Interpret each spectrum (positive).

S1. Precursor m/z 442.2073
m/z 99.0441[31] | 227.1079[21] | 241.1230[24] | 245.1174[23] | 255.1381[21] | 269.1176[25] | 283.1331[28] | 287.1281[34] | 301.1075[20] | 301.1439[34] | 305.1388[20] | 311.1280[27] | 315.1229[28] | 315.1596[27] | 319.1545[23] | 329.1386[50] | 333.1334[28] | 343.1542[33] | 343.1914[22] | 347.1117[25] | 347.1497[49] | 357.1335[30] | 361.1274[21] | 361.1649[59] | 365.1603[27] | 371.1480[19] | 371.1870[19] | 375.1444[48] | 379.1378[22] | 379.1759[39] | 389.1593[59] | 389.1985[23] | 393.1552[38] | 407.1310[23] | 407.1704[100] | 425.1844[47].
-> C21H32NO9+; most likely C21H28O9 as [M+NH4]+. No structure assigned. Estimated probability 0.93. Observed at 6.2 min.
Peak assignments: 99.0441: C5H7O2+ | 227.1079: C15H15O2+ | 241.1230: C16H17O2+ | 245.1174: C15H17O3+ | 283.1331: C18H19O3+ | 301.1439: C18H21O4+ | 305.1388: C17H21O5+ | 311.1280: C19H19O4+ | 315.1229: C18H19O5+ | 315.1596: C19H23O4+ | 319.1545: C18H23O5+ | 329.1386: C19H21O5+ | 333.1334: C18H21O6+ | 343.1542: C20H23O5+ loss of CH9NO4 | 347.1117: C18H19O7+ loss of C3H13NO2 | 347.1497: C19H23O6+ loss of C2H9NO3 | 357.1335: C20H21O6+ loss of CH11NO3 | 361.1274: C19H21O7+ loss of C2H11NO2 | 361.1649: C20H25O6+ loss of CH7NO3 | 365.1603: C19H25O7+ loss of C2H7NO2 | 371.1480: C21H23O6+ loss of H9NO3 | 375.1444: C20H23O7+ loss of CH9NO2 | 379.1378: C19H23O8+ loss of C2H9NO | 379.1759: C20H27O7+ loss of CH5NO2 | 389.1593: C21H25O7+ loss of 2 H2O + NH3 | 393.1552: C20H25O8+ loss of CH7NO | 407.1704: C21H27O8+ loss of H2O + NH3

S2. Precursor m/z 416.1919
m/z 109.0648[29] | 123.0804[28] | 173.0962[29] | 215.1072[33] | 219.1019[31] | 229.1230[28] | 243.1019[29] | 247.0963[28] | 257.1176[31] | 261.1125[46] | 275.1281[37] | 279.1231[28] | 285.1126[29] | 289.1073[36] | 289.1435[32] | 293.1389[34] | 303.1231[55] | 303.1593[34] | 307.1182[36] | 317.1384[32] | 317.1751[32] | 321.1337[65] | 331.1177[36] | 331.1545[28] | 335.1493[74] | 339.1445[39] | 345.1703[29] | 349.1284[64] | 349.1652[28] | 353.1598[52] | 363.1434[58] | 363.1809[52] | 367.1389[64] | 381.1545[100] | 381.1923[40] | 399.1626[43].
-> C19H30NO9+; most likely C19H26O9 as [M+NH4]+. No structure assigned. Estimated probability 0.97. Observed at 6.2 min.
Peak assignments: 109.0648: C7H9O+ | 123.0804: C8H11O+ | 173.0962: C12H13O+ | 215.1072: C14H15O2+ | 219.1019: C13H15O3+ | 257.1176: C16H17O3+ | 275.1281: C16H19O4+ | 279.1231: C15H19O5+ | 285.1126: C17H17O4+ | 289.1073: C16H17O5+ | 289.1435: C17H21O4+ | 293.1389: C16H21O5+ | 303.1231: C17H19O5+ | 303.1593: C18H23O4+ | 307.1182: C16H19O6+ | 317.1384: C18H21O5+ loss of CH9NO4 | 321.1337: C17H21O6+ loss of C2H9NO3 | 331.1177: C18H19O6+ loss of CH11NO3 | 335.1493: C18H23O6+ loss of CH7NO3 | 339.1445: C17H23O7+ loss of C2H7NO2 | 349.1284: C18H21O7+ loss of CH9NO2 | 353.1598: C18H25O7+ loss of CH5NO2 | 363.1434: C19H23O7+ loss of 2 H2O + NH3 | 367.1389: C18H23O8+ loss of CH7NO | 381.1545: C19H25O8+ loss of H2O + NH3

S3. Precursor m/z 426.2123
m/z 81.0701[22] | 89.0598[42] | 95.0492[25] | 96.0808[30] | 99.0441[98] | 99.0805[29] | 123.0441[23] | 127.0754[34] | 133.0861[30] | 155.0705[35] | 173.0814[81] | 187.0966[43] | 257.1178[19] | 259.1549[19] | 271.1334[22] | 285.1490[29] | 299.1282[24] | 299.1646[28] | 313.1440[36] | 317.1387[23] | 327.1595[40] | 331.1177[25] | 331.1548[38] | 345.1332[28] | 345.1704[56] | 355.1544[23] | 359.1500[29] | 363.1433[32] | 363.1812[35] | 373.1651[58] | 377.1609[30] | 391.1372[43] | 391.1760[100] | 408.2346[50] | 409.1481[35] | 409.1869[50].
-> The ion is C21H32NO8+. Estimated probability 1.00. Observed at 6.2 min.
Peak assignments: 81.0701: C6H9+ | 89.0598: C4H9O2+ | 95.0492: C6H7O+ | 99.0441: C5H7O2+ | 99.0805: C6H11O+ | 123.0441: C7H7O2+ | 127.0754: C7H11O2+ | 133.0861: C6H13O3+ | 155.0705: C8H11O3+ | 173.0814: C8H13O4+ | 187.0966: C9H15O4+ | 259.1549: C13H23O5+ | 285.1490: C18H21O3+ | 299.1282: C18H19O4+ | 299.1646: C19H23O3+ | 313.1440: C19H21O4+ | 317.1387: C18H21O5+ | 327.1595: C20H23O4+ loss of CH9NO4 | 331.1177: C18H19O6+ loss of C3H13NO2 | 331.1548: C19H23O5+ loss of C2H9NO3 | 345.1332: C19H21O6+ loss of C2H11NO2 | 345.1704: C20H25O5+ loss of CH7NO3 | 355.1544: C21H23O5+ loss of H9NO3 | 359.1500: C20H23O6+ loss of CH9NO2 | 363.1433: C19H23O7+ loss of C2H9NO | 363.1812: C20H27O6+ loss of CH5NO2 | 373.1651: C21H25O6+ loss of 2 H2O + NH3 | 377.1609: C20H25O7+ loss of CH7NO | 391.1760: C21H27O7+ loss of H2O + NH3 | 409.1869: C21H29O8+ loss of NH3

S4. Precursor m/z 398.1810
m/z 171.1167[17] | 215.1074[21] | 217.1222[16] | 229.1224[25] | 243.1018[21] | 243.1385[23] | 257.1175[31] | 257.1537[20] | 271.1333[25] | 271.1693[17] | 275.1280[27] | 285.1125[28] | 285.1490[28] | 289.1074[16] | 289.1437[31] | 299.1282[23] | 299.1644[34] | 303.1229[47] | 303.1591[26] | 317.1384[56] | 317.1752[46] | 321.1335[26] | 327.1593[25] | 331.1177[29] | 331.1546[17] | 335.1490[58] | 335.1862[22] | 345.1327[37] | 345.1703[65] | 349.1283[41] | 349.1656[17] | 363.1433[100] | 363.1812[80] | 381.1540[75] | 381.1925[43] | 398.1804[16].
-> C19H28NO8+; most likely C19H24O8 as [M+NH4]+. No structure assigned. Estimated probability 0.98. Observed at 6.2 min.
Peak assignments: 171.1167: C13H15+ | 215.1074: C14H15O2+ | 217.1222: C14H17O2+ | 229.1224: C15H17O2+ | 243.1385: C16H19O2+ | 257.1175: C16H17O3+ | 257.1537: C17H21O2+ | 271.1333: C17H19O3+ | 271.1693: C18H23O2+ | 275.1280: C16H19O4+ | 285.1125: C17H17O4+ | 285.1490: C18H21O3+ | 289.1074: C16H17O5+ | 289.1437: C17H21O4+ | 299.1282: C18H19O4+ loss of CH9NO4 | 303.1229: C17H19O5+ loss of C2H9NO3 | 303.1591: C18H23O4+ loss of CH5NO4 | 317.1384: C18H21O5+ loss of CH7NO3 | 321.1335: C17H21O6+ loss of C2H7NO2 | 331.1177: C18H19O6+ loss of CH9NO2 | 335.1490: C18H23O6+ loss of CH5NO2 | 345.1327: C19H21O6+ loss of 2 H2O + NH3 | 349.1283: C18H21O7+ loss of CH7NO | 363.1433: C19H23O7+ loss of H2O + NH3 | 381.1540: C19H25O8+ loss of NH3 | 398.1804: C19H28NO8+ (precursor)

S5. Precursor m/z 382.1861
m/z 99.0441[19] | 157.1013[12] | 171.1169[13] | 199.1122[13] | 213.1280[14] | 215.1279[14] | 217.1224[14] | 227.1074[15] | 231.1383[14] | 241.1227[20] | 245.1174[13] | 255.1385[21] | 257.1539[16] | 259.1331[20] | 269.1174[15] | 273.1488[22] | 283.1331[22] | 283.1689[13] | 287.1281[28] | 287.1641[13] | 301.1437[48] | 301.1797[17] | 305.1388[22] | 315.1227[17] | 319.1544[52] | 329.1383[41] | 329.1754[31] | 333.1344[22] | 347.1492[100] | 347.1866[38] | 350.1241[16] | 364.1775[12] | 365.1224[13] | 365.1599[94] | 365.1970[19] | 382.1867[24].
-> The ion is C19H28NO7+. Estimated probability 1.00. Observed at 6.3 min.
Peak assignments: 99.0441: C5H7O2+ | 157.1013: C12H13+ | 171.1169: C13H15+ | 199.1122: C14H15O+ | 213.1280: C15H17O+ | 215.1279: C11H19O4+ | 217.1224: C14H17O2+ | 231.1383: C15H19O2+ | 241.1227: C16H17O2+ | 245.1174: C15H17O3+ | 255.1385: C17H19O2+ | 257.1539: C17H21O2+ | 259.1331: C16H19O3+ | 269.1174: C17H17O3+ | 273.1488: C17H21O3+ | 283.1331: C18H19O3+ loss of CH9NO4 | 287.1281: C17H19O4+ loss of C2H9NO3 | 287.1641: C18H23O3+ loss of CH5NO4 | 301.1437: C18H21O4+ loss of CH7NO3 | 305.1388: C17H21O5+ loss of C2H7NO2 | 315.1227: C18H19O5+ loss of CH9NO2 | 319.1544: C18H23O5+ loss of CH5NO2 | 329.1383: C19H21O5+ loss of 2 H2O + NH3 | 333.1344: C18H21O6+ loss of CH7NO | 347.1492: C19H23O6+ loss of H2O + NH3 | 364.1775: C19H26NO6+ loss of H2O | 365.1599: C19H25O7+ loss of NH3 | 382.1867: C19H28NO7+ (precursor)

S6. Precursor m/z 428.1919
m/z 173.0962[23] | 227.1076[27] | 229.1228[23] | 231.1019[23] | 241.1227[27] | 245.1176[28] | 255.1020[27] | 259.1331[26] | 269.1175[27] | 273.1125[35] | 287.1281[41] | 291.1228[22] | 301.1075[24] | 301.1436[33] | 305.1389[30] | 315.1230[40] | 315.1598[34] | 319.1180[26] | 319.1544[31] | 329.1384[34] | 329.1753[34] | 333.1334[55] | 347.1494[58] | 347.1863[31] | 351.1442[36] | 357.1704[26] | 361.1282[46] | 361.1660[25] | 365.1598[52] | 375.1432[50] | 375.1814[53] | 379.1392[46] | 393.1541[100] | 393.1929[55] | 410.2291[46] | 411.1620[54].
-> C20H30NO9+; most likely C20H26O9 as [M+NH4]+. No structure assigned. Estimated probability 0.97. Observed at 6.2 min.
Peak assignments: 173.0962: C12H13O+ | 227.1076: C15H15O2+ | 229.1228: C15H17O2+ | 231.1019: C14H15O3+ | 245.1176: C15H17O3+ | 259.1331: C16H19O3+ | 269.1175: C17H17O3+ | 287.1281: C17H19O4+ | 291.1228: C16H19O5+ | 301.1075: C17H17O5+ | 301.1436: C18H21O4+ | 305.1389: C17H21O5+ | 315.1230: C18H19O5+ | 315.1598: C19H23O4+ | 319.1180: C17H19O6+ | 319.1544: C18H23O5+ | 329.1384: C19H21O5+ loss of CH9NO4 | 333.1334: C18H21O6+ loss of C2H9NO3 | 347.1494: C19H23O6+ loss of CH7NO3 | 351.1442: C18H23O7+ loss of C2H7NO2 | 361.1282: C19H21O7+ loss of CH9NO2 | 365.1598: C19H25O7+ loss of CH5NO2 | 375.1432: C20H23O7+ loss of 2 H2O + NH3 | 379.1392: C19H23O8+ loss of CH7NO | 393.1541: C20H25O8+ loss of H2O + NH3

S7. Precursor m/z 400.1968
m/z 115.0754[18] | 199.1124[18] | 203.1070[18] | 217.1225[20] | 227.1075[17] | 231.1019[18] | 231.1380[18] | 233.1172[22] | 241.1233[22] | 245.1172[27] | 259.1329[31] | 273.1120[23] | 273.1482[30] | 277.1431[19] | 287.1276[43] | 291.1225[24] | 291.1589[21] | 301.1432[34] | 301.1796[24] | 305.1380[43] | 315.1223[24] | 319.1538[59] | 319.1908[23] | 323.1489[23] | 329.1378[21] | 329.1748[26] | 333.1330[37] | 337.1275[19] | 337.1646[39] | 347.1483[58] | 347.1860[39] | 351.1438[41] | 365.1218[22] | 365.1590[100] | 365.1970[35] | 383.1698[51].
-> C19H30NO8+; most likely C19H26O8 as [M+NH4]+. No structure assigned. Estimated probability 0.98. Observed at 6.2 min.
Peak assignments: 115.0754: C6H11O2+ | 199.1124: C14H15O+ | 203.1070: C13H15O2+ | 217.1225: C14H17O2+ | 231.1380: C15H19O2+ | 233.1172: C14H17O3+ | 241.1233: C16H17O2+ | 259.1329: C16H19O3+ | 273.1120: C16H17O4+ | 273.1482: C17H21O3+ | 277.1431: C16H21O4+ | 287.1276: C17H19O4+ | 291.1225: C16H19O5+ | 291.1589: C17H23O4+ | 301.1432: C18H21O4+ loss of CH9NO4 | 305.1380: C17H21O5+ loss of C2H9NO3 | 315.1223: C18H19O5+ loss of CH11NO3 | 319.1538: C18H23O5+ loss of CH7NO3 | 323.1489: C17H23O6+ loss of C2H7NO2 | 329.1378: C19H21O5+ loss of H9NO3 | 333.1330: C18H21O6+ loss of CH9NO2 | 337.1275: C17H21O7+ loss of C2H9NO | 337.1646: C18H25O6+ loss of CH5NO2 | 347.1483: C19H23O6+ loss of 2 H2O + NH3 | 351.1438: C18H23O7+ loss of CH7NO | 365.1590: C19H25O7+ loss of H2O + NH3 | 383.1698: C19H27O8+ loss of NH3

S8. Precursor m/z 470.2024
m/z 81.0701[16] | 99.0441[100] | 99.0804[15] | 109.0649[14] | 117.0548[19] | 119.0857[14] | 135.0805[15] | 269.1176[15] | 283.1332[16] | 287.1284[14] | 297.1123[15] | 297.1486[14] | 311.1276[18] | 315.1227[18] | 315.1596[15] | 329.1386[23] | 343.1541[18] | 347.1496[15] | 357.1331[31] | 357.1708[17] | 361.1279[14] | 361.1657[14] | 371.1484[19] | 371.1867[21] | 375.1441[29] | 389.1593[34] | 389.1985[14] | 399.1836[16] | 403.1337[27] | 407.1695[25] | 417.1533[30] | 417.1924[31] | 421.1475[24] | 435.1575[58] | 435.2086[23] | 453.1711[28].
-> C22H32NO10+; most likely C22H28O10 as [M+NH4]+. No structure assigned. Estimated probability 0.90. Observed at 6.2 min.
Peak assignments: 81.0701: C6H9+ | 99.0441: C5H7O2+ | 99.0804: C6H11O+ | 109.0649: C7H9O+ | 117.0548: C5H9O3+ | 119.0857: C9H11+ | 135.0805: C9H11O+ | 287.1284: C17H19O4+ | 297.1486: C19H21O3+ | 311.1276: C19H19O4+ | 315.1596: C19H23O4+ | 329.1386: C19H21O5+ | 343.1541: C20H23O5+ | 347.1496: C19H23O6+ | 357.1331: C20H21O6+ | 357.1708: C21H25O5+ | 361.1279: C19H21O7+ | 361.1657: C20H25O6+ | 371.1484: C21H23O6+ loss of CH9NO4 | 375.1441: C20H23O7+ loss of C2H9NO3 | 389.1593: C21H25O7+ loss of CH7NO3 | 407.1695: C21H27O8+ loss of CH5NO2 | 417.1533: C22H25O8+ loss of 2 H2O + NH3

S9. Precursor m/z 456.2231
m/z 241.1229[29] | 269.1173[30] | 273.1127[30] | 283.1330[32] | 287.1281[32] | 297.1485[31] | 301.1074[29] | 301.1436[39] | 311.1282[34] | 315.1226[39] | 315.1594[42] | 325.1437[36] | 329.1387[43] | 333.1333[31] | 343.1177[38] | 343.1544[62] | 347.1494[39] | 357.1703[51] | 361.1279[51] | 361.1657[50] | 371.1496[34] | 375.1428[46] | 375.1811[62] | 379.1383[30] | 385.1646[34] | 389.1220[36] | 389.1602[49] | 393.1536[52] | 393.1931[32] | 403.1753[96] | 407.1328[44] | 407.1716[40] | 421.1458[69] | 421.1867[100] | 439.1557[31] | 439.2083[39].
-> C22H34NO9+; most likely C22H30O9 as [M+NH4]+. No structure assigned. Estimated probability 0.99. Observed at 6.3 min.
Peak assignments: 241.1229: C16H17O2+ | 297.1485: C19H21O3+ | 311.1282: C19H19O4+ | 315.1594: C19H23O4+ | 325.1437: C20H21O4+ | 329.1387: C19H21O5+ | 343.1177: C19H19O6+ | 343.1544: C20H23O5+ | 347.1494: C19H23O6+ | 357.1703: C21H25O5+ loss of CH9NO4 | 361.1279: C19H21O7+ loss of C3H13NO2 | 361.1657: C20H25O6+ loss of C2H9NO3 | 371.1496: C21H23O6+ loss of CH11NO3 | 375.1428: C20H23O7+ loss of C2H11NO2 | 375.1811: C21H27O6+ loss of CH7NO3 | 379.1383: C19H23O8+ loss of C3H11NO | 385.1646: C22H25O6+ loss of H9NO3 | 389.1602: C21H25O7+ loss of CH9NO2 | 393.1536: C20H25O8+ loss of C2H9NO | 403.1753: C22H27O7+ loss of 2 H2O + NH3 | 407.1716: C21H27O8+ loss of CH7NO | 421.1867: C22H29O8+ loss of H2O + NH3

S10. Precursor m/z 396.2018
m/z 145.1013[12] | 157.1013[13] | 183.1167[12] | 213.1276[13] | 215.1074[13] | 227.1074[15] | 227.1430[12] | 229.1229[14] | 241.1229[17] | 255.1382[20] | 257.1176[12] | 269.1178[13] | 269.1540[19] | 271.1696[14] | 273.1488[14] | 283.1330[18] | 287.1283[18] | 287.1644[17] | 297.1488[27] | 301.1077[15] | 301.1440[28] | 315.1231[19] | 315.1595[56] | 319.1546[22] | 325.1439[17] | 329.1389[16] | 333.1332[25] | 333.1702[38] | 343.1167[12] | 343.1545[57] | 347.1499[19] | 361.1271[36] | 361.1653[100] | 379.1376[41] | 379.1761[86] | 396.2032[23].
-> C20H30NO7+; most likely C20H26O7 as [M+NH4]+. No structure assigned. Estimated probability 0.98. Observed at 6.3 min.
Peak assignments: 145.1013: C11H13+ | 157.1013: C12H13+ | 183.1167: C14H15+ | 213.1276: C15H17O+ | 215.1074: C14H15O2+ | 227.1430: C16H19O+ | 229.1229: C15H17O2+ | 255.1382: C17H19O2+ | 269.1178: C17H17O3+ | 269.1540: C18H21O2+ | 271.1696: C18H23O2+ | 273.1488: C17H21O3+ | 283.1330: C18H19O3+ | 287.1283: C17H19O4+ | 287.1644: C18H23O3+ | 297.1488: C19H21O3+ loss of CH9NO4 | 301.1077: C17H17O5+ loss of C3H13NO2 | 301.1440: C18H21O4+ loss of C2H9NO3 | 315.1231: C18H19O5+ loss of C2H11NO2 | 315.1595: C19H23O4+ loss of CH7NO3 | 319.1546: C18H23O5+ loss of C2H7NO2 | 325.1439: C20H21O4+ loss of H9NO3 | 329.1389: C19H21O5+ loss of CH9NO2 | 333.1332: C18H21O6+ loss of C2H9NO | 333.1702: C19H25O5+ loss of CH5NO2 | 343.1545: C20H23O5+ loss of 2 H2O + NH3 | 347.1499: C19H23O6+ loss of CH7NO | 361.1653: C20H25O6+ loss of H2O + NH3 | 379.1761: C20H27O7+ loss of NH3 | 396.2032: C20H30NO7+ (precursor)

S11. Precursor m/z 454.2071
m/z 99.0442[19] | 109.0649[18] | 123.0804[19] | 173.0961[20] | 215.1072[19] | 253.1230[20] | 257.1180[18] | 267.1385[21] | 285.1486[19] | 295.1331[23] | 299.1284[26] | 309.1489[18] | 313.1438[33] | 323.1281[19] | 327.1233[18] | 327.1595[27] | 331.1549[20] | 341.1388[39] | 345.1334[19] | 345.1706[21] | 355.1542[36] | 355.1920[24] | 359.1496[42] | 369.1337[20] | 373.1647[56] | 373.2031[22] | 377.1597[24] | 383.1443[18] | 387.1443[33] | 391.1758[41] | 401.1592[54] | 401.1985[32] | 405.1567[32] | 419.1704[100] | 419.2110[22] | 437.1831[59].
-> C22H32NO9+; most likely C22H28O9 as [M+NH4]+. No structure assigned. Estimated probability 0.98. Observed at 6.2 min.
Peak assignments: 99.0442: C5H7O2+ | 109.0649: C7H9O+ | 123.0804: C8H11O+ | 173.0961: C12H13O+ | 215.1072: C14H15O2+ | 257.1180: C16H17O3+ | 285.1486: C18H21O3+ | 295.1331: C19H19O3+ | 309.1489: C20H21O3+ | 313.1438: C19H21O4+ | 323.1281: C20H19O4+ | 327.1233: C19H19O5+ | 327.1595: C20H23O4+ | 331.1549: C19H23O5+ | 341.1388: C20H21O5+ | 345.1334: C19H21O6+ | 345.1706: C20H25O5+ | 355.1542: C21H23O5+ loss of CH9NO4 | 359.1496: C20H23O6+ loss of C2H9NO3 | 369.1337: C21H21O6+ loss of CH11NO3 | 373.1647: C21H25O6+ loss of CH7NO3 | 377.1597: C20H25O7+ loss of C2H7NO2 | 387.1443: C21H23O7+ loss of CH9NO2 | 391.1758: C21H27O7+ loss of CH5NO2 | 401.1592: C22H25O7+ loss of 2 H2O + NH3 | 405.1567: C21H25O8+ loss of CH7NO | 419.1704: C22H27O8+ loss of H2O + NH3 | 437.1831: C22H29O9+ loss of NH3

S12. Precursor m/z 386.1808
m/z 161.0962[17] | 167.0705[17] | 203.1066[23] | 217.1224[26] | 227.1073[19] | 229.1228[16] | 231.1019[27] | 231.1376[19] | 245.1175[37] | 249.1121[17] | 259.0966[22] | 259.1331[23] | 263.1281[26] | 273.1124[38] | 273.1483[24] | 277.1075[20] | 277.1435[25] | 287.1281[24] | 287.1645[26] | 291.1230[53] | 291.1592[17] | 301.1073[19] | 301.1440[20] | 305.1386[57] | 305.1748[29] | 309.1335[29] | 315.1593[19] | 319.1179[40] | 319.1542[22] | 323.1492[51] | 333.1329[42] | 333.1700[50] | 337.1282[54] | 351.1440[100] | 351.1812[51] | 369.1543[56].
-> C18H28NO8+; most likely C18H24O8 as [M+NH4]+. No structure assigned. Estimated probability 0.99. Observed at 6.2 min.
Peak assignments: 161.0962: C11H13O+ | 167.0705: C9H11O3+ | 203.1066: C13H15O2+ | 217.1224: C14H17O2+ | 227.1073: C15H15O2+ | 229.1228: C15H17O2+ | 231.1376: C15H19O2+ | 245.1175: C15H17O3+ | 249.1121: C14H17O4+ | 259.0966: C15H15O4+ | 259.1331: C16H19O3+ | 263.1281: C15H19O4+ | 273.1124: C16H17O4+ | 273.1483: C17H21O3+ | 277.1075: C15H17O5+ | 277.1435: C16H21O4+ | 287.1281: C17H19O4+ loss of CH9NO4 | 291.1230: C16H19O5+ loss of C2H9NO3 | 291.1592: C17H23O4+ loss of CH5NO4 | 301.1073: C17H17O5+ loss of CH11NO3 | 305.1386: C17H21O5+ loss of CH7NO3 | 309.1335: C16H21O6+ loss of C2H7NO2 | 319.1179: C17H19O6+ loss of CH9NO2 | 323.1492: C17H23O6+ loss of CH5NO2 | 333.1329: C18H21O6+ loss of 2 H2O + NH3 | 337.1282: C17H21O7+ loss of CH7NO | 351.1440: C18H23O7+ loss of H2O + NH3 | 369.1543: C18H25O8+ loss of NH3

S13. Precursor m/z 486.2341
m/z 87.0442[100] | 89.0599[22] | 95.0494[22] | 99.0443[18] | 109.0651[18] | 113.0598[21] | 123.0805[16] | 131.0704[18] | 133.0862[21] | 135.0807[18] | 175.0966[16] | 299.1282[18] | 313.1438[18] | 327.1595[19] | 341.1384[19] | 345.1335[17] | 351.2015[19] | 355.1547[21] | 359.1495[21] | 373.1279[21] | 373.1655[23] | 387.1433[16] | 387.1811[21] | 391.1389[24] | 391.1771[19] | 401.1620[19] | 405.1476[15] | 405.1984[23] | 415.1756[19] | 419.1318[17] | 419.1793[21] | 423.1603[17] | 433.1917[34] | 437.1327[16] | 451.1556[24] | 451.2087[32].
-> The ion is C23H36NO10+. Estimated probability 0.99. Observed at 6.2 min.
Peak assignments: 87.0442: C4H7O2+ | 89.0599: C4H9O2+ | 95.0494: C6H7O+ | 99.0443: C5H7O2+ | 109.0651: C7H9O+ | 113.0598: C6H9O2+ | 123.0805: C8H11O+ | 131.0704: C6H11O3+ | 133.0862: C6H13O3+ | 135.0807: C9H11O+ | 175.0966: C8H15O4+ | 327.1595: C20H23O4+ | 341.1384: C20H21O5+ | 351.2015: C16H31O8+ | 355.1547: C21H23O5+ | 359.1495: C20H23O6+ | 373.1279: C20H21O7+ | 373.1655: C21H25O6+ | 387.1433: C21H23O7+ loss of C2H13NO3 | 387.1811: C22H27O6+ loss of CH9NO4 | 391.1389: C20H23O8+ loss of C3H13NO2 | 391.1771: C21H27O7+ loss of C2H9NO3 | 405.1984: C18H31NO9+• | 415.1756: C23H27O7+ loss of H9NO3 | 419.1793: C18H29NO10+•

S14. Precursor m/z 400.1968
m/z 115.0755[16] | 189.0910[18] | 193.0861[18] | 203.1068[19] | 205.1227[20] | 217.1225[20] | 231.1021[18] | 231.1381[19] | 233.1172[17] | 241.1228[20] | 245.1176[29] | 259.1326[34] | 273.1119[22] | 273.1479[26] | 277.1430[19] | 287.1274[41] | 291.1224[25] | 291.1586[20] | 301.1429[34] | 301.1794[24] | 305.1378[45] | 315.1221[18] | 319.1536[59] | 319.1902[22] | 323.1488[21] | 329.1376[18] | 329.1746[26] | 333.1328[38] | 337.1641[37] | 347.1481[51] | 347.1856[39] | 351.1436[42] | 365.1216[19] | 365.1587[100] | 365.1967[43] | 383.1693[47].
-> C19H30NO8+; most likely C19H26O8 as [M+NH4]+. No structure assigned. Estimated probability 0.98. Observed at 6.3 min.
Peak assignments: 115.0755: C6H11O2+ | 189.0910: C12H13O2+ | 193.0861: C11H13O3+ | 203.1068: C13H15O2+ | 205.1227: C13H17O2+ | 217.1225: C14H17O2+ | 231.1381: C15H19O2+ | 233.1172: C14H17O3+ | 241.1228: C16H17O2+ | 259.1326: C16H19O3+ | 273.1119: C16H17O4+ | 273.1479: C17H21O3+ | 277.1430: C16H21O4+ | 287.1274: C17H19O4+ | 291.1224: C16H19O5+ | 291.1586: C17H23O4+ | 301.1429: C18H21O4+ loss of CH9NO4 | 305.1378: C17H21O5+ loss of C2H9NO3 | 315.1221: C18H19O5+ loss of CH11NO3 | 319.1536: C18H23O5+ loss of CH7NO3 | 323.1488: C17H23O6+ loss of C2H7NO2 | 329.1376: C19H21O5+ loss of H9NO3 | 333.1328: C18H21O6+ loss of CH9NO2 | 337.1641: C18H25O6+ loss of CH5NO2 | 347.1481: C19H23O6+ loss of 2 H2O + NH3 | 351.1436: C18H23O7+ loss of CH7NO | 365.1587: C19H25O7+ loss of H2O + NH3 | 383.1693: C19H27O8+ loss of NH3

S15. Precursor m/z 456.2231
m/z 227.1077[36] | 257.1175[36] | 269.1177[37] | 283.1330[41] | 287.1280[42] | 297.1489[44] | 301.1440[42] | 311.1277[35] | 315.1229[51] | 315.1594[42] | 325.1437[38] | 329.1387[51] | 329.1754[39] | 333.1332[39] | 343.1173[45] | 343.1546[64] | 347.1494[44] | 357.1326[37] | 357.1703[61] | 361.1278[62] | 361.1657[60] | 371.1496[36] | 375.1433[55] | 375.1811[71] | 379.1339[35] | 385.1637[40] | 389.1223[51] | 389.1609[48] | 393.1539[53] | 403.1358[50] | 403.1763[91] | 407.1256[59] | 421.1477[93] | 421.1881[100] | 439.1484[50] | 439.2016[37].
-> C22H34NO9+; most likely C22H30O9 as [M+NH4]+. No structure assigned. Estimated probability 0.98. Observed at 6.2 min.
Peak assignments: 227.1077: C15H15O2+ | 297.1489: C19H21O3+ | 311.1277: C19H19O4+ | 315.1594: C19H23O4+ | 325.1437: C20H21O4+ | 329.1387: C19H21O5+ | 329.1754: C20H25O4+ | 343.1173: C19H19O6+ | 343.1546: C20H23O5+ | 347.1494: C19H23O6+ | 357.1326: C20H21O6+ loss of C2H13NO3 | 357.1703: C21H25O5+ loss of CH9NO4 | 361.1278: C19H21O7+ loss of C3H13NO2 | 361.1657: C20H25O6+ loss of C2H9NO3 | 371.1496: C21H23O6+ loss of CH11NO3 | 375.1433: C20H23O7+ loss of C2H11NO2 | 375.1811: C21H27O6+ loss of CH7NO3 | 385.1637: C22H25O6+ loss of H9NO3 | 389.1609: C21H25O7+ loss of CH9NO2 | 393.1539: C20H25O8+ loss of C2H9NO | 403.1763: C22H27O7+ loss of 2 H2O + NH3 | 421.1881: C22H29O8+ loss of H2O + NH3

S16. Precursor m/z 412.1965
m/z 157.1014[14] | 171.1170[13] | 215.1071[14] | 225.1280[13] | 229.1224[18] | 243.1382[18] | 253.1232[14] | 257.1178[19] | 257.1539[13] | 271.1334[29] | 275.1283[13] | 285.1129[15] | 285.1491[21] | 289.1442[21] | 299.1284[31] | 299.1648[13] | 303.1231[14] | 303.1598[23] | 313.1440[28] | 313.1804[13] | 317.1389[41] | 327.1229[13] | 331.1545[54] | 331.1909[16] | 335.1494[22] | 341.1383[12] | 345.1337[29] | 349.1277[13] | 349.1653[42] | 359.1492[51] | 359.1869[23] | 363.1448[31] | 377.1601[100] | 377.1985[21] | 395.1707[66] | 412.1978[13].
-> C20H30NO8+; most likely C20H26O8 as [M+NH4]+. No structure assigned. Estimated probability 0.97. Observed at 6.2 min.
Peak assignments: 157.1014: C12H13+ | 171.1170: C13H15+ | 215.1071: C14H15O2+ | 225.1280: C16H17O+ | 229.1224: C15H17O2+ | 243.1382: C16H19O2+ | 253.1232: C17H17O2+ | 257.1539: C17H21O2+ | 271.1334: C17H19O3+ | 275.1283: C16H19O4+ | 285.1129: C17H17O4+ | 285.1491: C18H21O3+ | 289.1442: C17H21O4+ | 299.1284: C18H19O4+ | 299.1648: C19H23O3+ | 303.1231: C17H19O5+ | 303.1598: C18H23O4+ | 313.1440: C19H21O4+ loss of CH9NO4 | 317.1389: C18H21O5+ loss of C2H9NO3 | 327.1229: C19H19O5+ loss of CH11NO3 | 331.1545: C19H23O5+ loss of CH7NO3 | 335.1494: C18H23O6+ loss of C2H7NO2 | 341.1383: C20H21O5+ loss of H9NO3 | 345.1337: C19H21O6+ loss of CH9NO2 | 349.1277: C18H21O7+ loss of C2H9NO | 349.1653: C19H25O6+ loss of CH5NO2 | 359.1492: C20H23O6+ loss of 2 H2O + NH3 | 363.1448: C19H23O7+ loss of CH7NO | 377.1601: C20H25O7+ loss of H2O + NH3 | 395.1707: C20H27O8+ loss of NH3 | 412.1978: C20H30NO8+ (precursor)

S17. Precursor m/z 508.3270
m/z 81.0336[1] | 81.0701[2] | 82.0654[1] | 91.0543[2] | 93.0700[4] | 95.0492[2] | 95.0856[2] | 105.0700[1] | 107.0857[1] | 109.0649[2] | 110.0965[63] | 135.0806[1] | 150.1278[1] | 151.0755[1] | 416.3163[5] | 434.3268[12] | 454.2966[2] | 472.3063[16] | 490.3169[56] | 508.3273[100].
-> The ion is C28H46NO7+. Estimated probability 1.00. Observed at 6.2 min.
Peak assignments: 93.0700: C7H9+ | 110.0965: C7H12N+ | 416.3163: C26H42NO3+ loss of C2H4O4 | 434.3268: C26H44NO4+ loss of C2H2O3 | 472.3063: C28H42NO5+ loss of 2 H2O | 490.3169: C28H44NO6+ loss of H2O | 508.3273: C28H46NO7+ (precursor)

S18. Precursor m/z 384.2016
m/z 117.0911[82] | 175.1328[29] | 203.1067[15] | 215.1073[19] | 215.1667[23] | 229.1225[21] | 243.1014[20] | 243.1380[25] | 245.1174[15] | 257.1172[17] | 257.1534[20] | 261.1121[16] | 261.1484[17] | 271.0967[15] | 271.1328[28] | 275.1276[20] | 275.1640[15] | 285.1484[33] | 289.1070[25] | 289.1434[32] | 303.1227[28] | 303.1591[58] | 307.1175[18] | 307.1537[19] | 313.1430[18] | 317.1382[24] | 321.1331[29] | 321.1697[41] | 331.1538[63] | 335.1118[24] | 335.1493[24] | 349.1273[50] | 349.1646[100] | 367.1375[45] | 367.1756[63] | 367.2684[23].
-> The ion is C19H30NO7+. Estimated probability 1.00. Observed at 6.2 min.
Peak assignments: 117.0911: C6H13O2+ | 175.1328: C9H19O3+ | 203.1067: C13H15O2+ | 215.1667: C15H21N+• | 243.1380: C16H19O2+ | 257.1172: C16H17O3+ | 257.1534: C17H21O2+ | 261.1484: C16H21O3+ | 271.0967: C16H15O4+ | 271.1328: C17H19O3+ | 275.1276: C16H19O4+ | 275.1640: C17H23O3+ | 285.1484: C18H21O3+ loss of CH9NO4 | 289.1070: C16H17O5+ loss of C3H13NO2 | 289.1434: C17H21O4+ loss of C2H9NO3 | 303.1227: C17H19O5+ loss of C2H11NO2 | 303.1591: C18H23O4+ loss of CH7NO3 | 307.1175: C16H19O6+ loss of C3H11NO | 307.1537: C17H23O5+ loss of C2H7NO2 | 313.1430: C19H21O4+ loss of H9NO3 | 317.1382: C18H21O5+ loss of CH9NO2 | 321.1331: C17H21O6+ loss of C2H9NO | 321.1697: C18H25O5+ loss of CH5NO2 | 331.1538: C19H23O5+ loss of 2 H2O + NH3 | 335.1493: C18H23O6+ loss of CH7NO | 349.1646: C19H25O6+ loss of H2O + NH3 | 367.1756: C19H27O7+ loss of NH3

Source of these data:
Source given for the study: environmental samples
Instrument: Q Exactive
Study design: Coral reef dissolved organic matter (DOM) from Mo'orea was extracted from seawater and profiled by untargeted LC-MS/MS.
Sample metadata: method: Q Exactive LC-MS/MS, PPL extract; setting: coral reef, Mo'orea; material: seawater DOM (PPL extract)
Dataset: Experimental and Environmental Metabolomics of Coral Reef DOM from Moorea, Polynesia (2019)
